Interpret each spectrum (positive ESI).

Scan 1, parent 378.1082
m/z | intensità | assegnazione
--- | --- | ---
378.1089 | 100 | C17H17FN3O6+ (precursor)
360.1010 | 27 | C17H15FN3O5+
217.0418 | 26 | 
235.0526 | 19 | C11H8FN2O3+
275.0830 | 19 | C14H12FN2O3+
257.0722 | 19 | C14H10FN2O2+
321.0855 | 11 | 
361.0945 | 5 | 
218.0426 | 4 | 
189.0834 | 4 | C11H10FN2+
229.0829 | 4 | 
303.0818 | 3 | 
360.0304 | 3 | 
244.0940 | 2 | 
276.0871 | 2 | 
244.0671 | 2 | 
258.0854 | 2 | 
236.0449 | 2 | 
Annotation?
Likely formula C17H16FN3O6 ([M+H]+, ion C17H17FN3O6+). Class: Carboxylic acids and derivatives. Confidence 0.91. RT 191 s.
Structure candidates for C17H16FN3O6 [M+H]+, most likely first: O=C(O)CNC(=O)CNc1cc2c(cc1F)c(=O)c(C(=O)O)cn2C1CC1 (in silico), p=11%; other, p=89%

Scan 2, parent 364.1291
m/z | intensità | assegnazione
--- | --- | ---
364.1288 | 100 | C17H19FN3O5+ (precursor)
346.1188 | 22 | C17H17FN3O4+
205.0420 | 9 | C10H6FN2O2+
306.1230 | 6 | C15H17FN3O3+
344.1226 | 6 | C17H18N3O5+
218.0491 | 4 | 
347.1209 | 3 | 
268.0506 | 3 | C14H7FN3O2+
217.0434 | 3 | 
289.0969 | 2 | C15H14FN2O3+
245.0733 | 2 | 
231.0556 | 2 | 
263.0842 | 1 | C13H12FN2O3+
307.1302 | 1 | C15H19N2O5+
235.0529 | 1 | C11H8FN2O3+
138.0600 | 1 | 
206.0454 | 1 | 
300.1313 | 1 | 
Best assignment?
Likely formula C17H18FN3O5 ([M+H]+, ion C17H19FN3O5+). Confidence 0.97. RT 201 s.

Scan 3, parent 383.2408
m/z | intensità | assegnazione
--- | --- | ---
269.1902 | 100 | C19H25O+
329.2109 | 55 | C21H29O3+
251.1792 | 49 | C19H23+
347.2201 | 48 | C21H31O4+
147.1188 | 47 | 
293.1873 | 28 | 
311.1989 | 27 | C21H27O2+
145.1048 | 24 | 
287.2003 | 20 | C19H27O2+
252.1820 | 19 | 
173.0951 | 18 | C12H13O+
161.0955 | 16 | C11H13O+
175.1145 | 15 | 
270.1965 | 15 | 
365.2339 | 14 | C21H33O5+
195.1208 | 14 | 
183.1154 | 12 | 
197.1344 | 12 | C15H17+
What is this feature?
Likely formula C21H34O6 ([M+H]+, ion C21H35O6+). Confidence 0.92. RT 203 s.

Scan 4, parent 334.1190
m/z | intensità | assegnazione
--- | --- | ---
334.1188 | 100 | C16H17FN3O4+ (precursor)
316.1078 | 25 | C16H15FN3O3+
217.0416 | 19 | 
230.0490 | 9 | 
235.0531 | 9 | C11H8FN2O3+
245.0735 | 6 | C13H10FN2O2+
248.0597 | 4 | 
263.0822 | 3 | 
317.1072 | 3 | 
255.0649 | 2 | C15H11O4+
227.1182 | 2 | 
236.0556 | 2 | 
247.0544 | 2 | 
218.0438 | 2 | 
271.1020 | 2 | 
231.0517 | 2 | 
228.1036 | 1 | 
161.0503 | 1 | C9H6FN2+
Best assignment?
Likely formula C16H16FN3O4 ([M+H]+, ion C16H17FN3O4+). Confidence 0.96. RT 208 s.
Structure candidates for C16H16FN3O4 [M+H]+, most likely first: O=CNCCNc1cc2c(cc1F)c(=O)c(C(=O)O)cn2C1CC1 (in silico), p=11%; CCn1cc(C(=O)O)c(=O)c2cc(F)c(N3CCNC(=O)C3)cc21, p=4%; other, p=85%

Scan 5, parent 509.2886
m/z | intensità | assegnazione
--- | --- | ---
384.2735 | 100 | C21H38NO5+
509.2895 | 54 | C23H45N2O8S+ (precursor)
259.1897 | 52 | C14H27O4+
126.0232 | 43 | C2H8NO3S+
385.2721 | 23 | C20H37N2O5+
330.1740 | 22 | C16H28NO4S+
297.2032 | 20 | C12H29N2O6+
144.1016 | 18 | C7H14NO2+
195.1737 | 17 | C13H23O+
383.2791 | 16 | C22H39O5+
348.1887 | 14 | 
177.1647 | 13 | C13H21+
240.1984 | 11 | 
260.1940 | 10 | 
194.1927 | 8 | 
187.1497 | 8 | C14H19+
223.1732 | 7 | 
325.2000 | 6 | 
What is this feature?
Likely formula C23H44N2O8S ([M+H]+, ion C23H45N2O8S+). Confidence 0.90. RT 236 s.
Structure candidates for C23H44N2O8S [M+H]+, most likely first: C[N+](C)(C)CC(CC(=O)[O-])OC(=O)CCCCCCCCCCCCC(=O)NCCS(=O)(=O)O (in silico), p=22%; other, p=78%

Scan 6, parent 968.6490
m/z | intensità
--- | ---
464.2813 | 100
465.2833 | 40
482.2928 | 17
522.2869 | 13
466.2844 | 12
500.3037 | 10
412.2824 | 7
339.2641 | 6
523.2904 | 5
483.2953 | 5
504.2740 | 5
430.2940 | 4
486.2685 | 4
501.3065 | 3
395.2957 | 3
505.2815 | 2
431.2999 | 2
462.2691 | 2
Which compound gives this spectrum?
Not annotated. RT 279 s.

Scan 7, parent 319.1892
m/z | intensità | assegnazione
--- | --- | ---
165.0918 | 100 | C10H13O2+
203.1073 | 62 | C13H15O2+
177.0937 | 28 | 
189.0919 | 25 | C12H13O2+
166.0997 | 16 | 
149.0980 | 15 | 
283.1716 | 12 | C19H23O2+
199.1138 | 11 | 
191.1084 | 11 | C12H15O2+
137.0974 | 10 | C9H13O+
204.1073 | 10 | 
175.1115 | 9 | C12H15O+
188.0830 | 9 | 
105.0711 | 9 | C8H9+
189.1280 | 8 | C13H17O+
121.1039 | 7 | 
107.0871 | 7 | 
217.1278 | 7 | 
Identity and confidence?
Likely formula C19H26O4 ([M+H]+, ion C19H27O4+). Confidence 0.92. RT 295 s.

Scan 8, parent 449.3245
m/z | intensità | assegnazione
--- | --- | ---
413.3030 | 100 | C27H41O3+
414.3059 | 31 | 
213.1641 | 25 | C16H21+
227.1795 | 18 | C17H23+
199.1485 | 16 | C15H19+
145.1032 | 15 | 
255.2083 | 14 | 
159.1181 | 14 | C12H15+
241.1947 | 12 | C18H25+
161.1343 | 12 | 
253.1944 | 11 | 
147.1181 | 10 | C11H15+
171.1180 | 10 | C13H15+
173.1335 | 9 | C13H17+
133.1029 | 9 | 
215.1802 | 9 | C16H23+
185.1349 | 8 | 
305.2098 | 8 | C19H29O3+
Best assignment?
[M+H-H2O]+ of C27H46O6; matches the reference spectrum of OC1CC2CC(O)CCC2(C)C2CC(O)C3(C)C(C(C)CCCC(CO)C(=O)O)CCC3C12. Stereochemistry is not determined. RT 303 s.

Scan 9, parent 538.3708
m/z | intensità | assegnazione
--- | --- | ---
484.3402 | 100 | 
379.2962 | 79 | 
253.1966 | 56 | C19H25+
485.3423 | 46 | 
184.0759 | 35 | C12H10NO+
227.1787 | 28 | C17H23+
148.0058 | 27 | 
241.1940 | 26 | C18H25+
380.3029 | 25 | C19H42NO6+
159.1165 | 23 | C12H15+
145.1003 | 20 | C11H13+
213.1617 | 20 | 
106.0527 | 14 | 
171.1176 | 14 | C13H15+
199.1488 | 14 | C15H19+
201.1632 | 13 | C15H21+
281.2237 | 13 | 
225.1622 | 13 | 
Identity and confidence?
C30H52NO7+ fits the precursor and fragments; [M+H]+ of C30H51NO7. Structure not assigned. RT 308 s.

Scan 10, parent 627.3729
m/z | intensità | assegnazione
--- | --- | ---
397.3079 | 100 | C27H41O2+
555.3307 | 28 | 
398.3112 | 26 | 
415.3192 | 18 | C27H43O3+
573.3414 | 14 | C33H49O8+
556.3340 | 9 | 
379.2984 | 9 | 
213.1646 | 8 | C16H21+
287.2001 | 6 | C19H27O2+
574.3486 | 5 | 
255.2100 | 5 | C19H27+
399.3164 | 5 | 
227.1813 | 4 | C17H23+
241.1984 | 4 | 
537.3237 | 4 | 
159.1171 | 4 | C12H15+
416.3213 | 4 | 
253.1968 | 4 | C19H25+
What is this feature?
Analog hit: Cholic acid glucuronide | CC(CCC(=O)O)C1CCC2C3C(O)CC4CC(OC5OC(C(=O)O)C(O)C(O)C5O)CCC4(C)C3CC(O)C12C | [M+H]+ | delta +42.0470 | +C3H6. That gives C33H54O11 ([M+H]+). The link is tentative. RT 315 s.

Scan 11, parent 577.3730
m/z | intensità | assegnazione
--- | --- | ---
383.3293 | 100 | C27H43O+
141.0197 | 42 | C6H5O4+
384.3333 | 31 | 
401.3352 | 21 | 
145.1029 | 20 | 
161.1348 | 18 | 
255.2095 | 16 | C19H27+
159.1158 | 15 | C12H15+
253.1955 | 15 | C19H25+
559.3444 | 15 | 
184.0719 | 15 | 
560.3613 | 14 | 
159.0291 | 13 | C6H7O5+
402.3208 | 13 | 
173.1319 | 13 | C13H17+
365.3145 | 13 | 
213.1540 | 12 | 
213.1674 | 12 | 
Annotation?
The ion is C33H53O8+. Confidence 0.94. RT 317 s.

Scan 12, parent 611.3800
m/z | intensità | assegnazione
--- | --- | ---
557.3450 | 100 | C33H49O7+
381.3134 | 42 | C27H41O+
558.3481 | 42 | 
215.1806 | 34 | C16H23+
201.1662 | 30 | 
539.3354 | 22 | C33H47O6+
399.3225 | 18 | 
203.1802 | 16 | C15H23+
175.1488 | 16 | C13H19+
379.2972 | 14 | 
382.3163 | 14 | 
255.2102 | 13 | C19H27+
575.3558 | 13 | C33H51O8+
161.1337 | 11 | C12H17+
189.1623 | 11 | 
217.1962 | 11 | C16H25+
229.1959 | 10 | C17H25+
540.3416 | 10 | 
What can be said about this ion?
The ion is C33H55O10+. Confidence 0.99. RT 337 s.

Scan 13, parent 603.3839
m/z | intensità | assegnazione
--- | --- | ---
199.0223 | 100 | C6H8NaO6+
217.0318 | 42 | C6H10NaO7+
603.3835 | 19 | C33H56NaO8+ (precursor)
184.0743 | 13 | 
163.0004 | 9 | C6H4NaO4+
181.0136 | 8 | C8H5O5+
601.3725 | 7 | 
200.0257 | 7 | 
427.3542 | 6 | C27H48NaO2+
425.3390 | 5 | 
311.1961 | 3 | 
218.0376 | 3 | 
157.0101 | 2 | 
144.0674 | 2 | 
165.0947 | 2 | 
201.0161 | 2 | 
155.0307 | 2 | 
198.9627 | 2 | 
What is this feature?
Likely formula C33H56O8 ([M+Na]+, ion C33H56NaO8+). Confidence 0.97. RT 374 s.

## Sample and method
Source given for the study: animalia
Acquired on: maXis
Preparation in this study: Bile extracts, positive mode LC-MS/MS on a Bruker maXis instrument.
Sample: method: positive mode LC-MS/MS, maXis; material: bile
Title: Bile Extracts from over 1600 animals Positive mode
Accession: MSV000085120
